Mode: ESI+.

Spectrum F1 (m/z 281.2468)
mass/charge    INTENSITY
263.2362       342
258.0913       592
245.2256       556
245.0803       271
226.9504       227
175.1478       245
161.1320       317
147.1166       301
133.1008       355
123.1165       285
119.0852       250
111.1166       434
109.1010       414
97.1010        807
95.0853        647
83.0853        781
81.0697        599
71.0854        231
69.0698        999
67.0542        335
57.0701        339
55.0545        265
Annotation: The ion is C18H33O2+. Likely class: Fatty Acyls. Estimated probability 1.00. Observed at 0.6 min.
Peaks: 55.0545 C4H7+ | 57.0701 C4H9+ | 67.0542 C5H7+ | 69.0698 C5H9+ | 71.0854 C5H11+ | 81.0697 C6H9+ | 83.0853 C6H11+ | 95.0853 C7H11+ | 97.1010 C7H13+ | 109.1010 C8H13+ | 111.1166 C8H15+ | 119.0852 C9H11+ | 123.1165 C9H15+ | 133.1008 C10H13+ | 147.1166 C11H15+ | 245.2256 C18H29+ | 263.2362 C18H31O+

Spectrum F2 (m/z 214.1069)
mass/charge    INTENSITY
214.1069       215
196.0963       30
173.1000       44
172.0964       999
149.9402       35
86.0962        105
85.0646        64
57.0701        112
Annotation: The ion is C10H16NO4+. Estimated probability 0.96. Observed at 0.6 min.
Peaks: 57.0701 C4H9+ | 85.0646 C5H9O+ | 86.0962 C5H12N+ | 172.0964 C8H14NO3+ | 214.1069 precursor

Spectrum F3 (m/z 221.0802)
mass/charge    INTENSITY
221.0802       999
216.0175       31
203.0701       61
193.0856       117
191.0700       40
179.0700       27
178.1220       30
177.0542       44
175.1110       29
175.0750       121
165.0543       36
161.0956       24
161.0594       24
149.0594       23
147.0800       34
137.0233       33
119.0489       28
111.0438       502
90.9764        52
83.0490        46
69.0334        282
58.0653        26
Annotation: The ion is C12H13O4+. Estimated probability 0.99. Observed at 0.6 min.
Peaks: 69.0334 C4H5O+ | 83.0490 C5H7O+ | 111.0438 C6H7O2+ | 119.0489 C8H7O+ | 137.0233 C7H5O3+ | 147.0800 C10H11O+ | 149.0594 C9H9O2+ | 161.0594 C10H9O2+ | 165.0543 C9H9O3+ | 175.0750 C11H11O2+ | 177.0542 C10H9O3+ | 179.0700 C10H11O3+ | 191.0700 C11H11O3+ | 193.0856 C11H13O3+ | 203.0701 C12H11O3+ | 221.0802 precursor

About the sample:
Mass spectrometer: Q Exactive
Method: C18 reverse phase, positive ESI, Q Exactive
Run type: blank
Study: Chemical and Genetic Fungal Diversity
MassIVE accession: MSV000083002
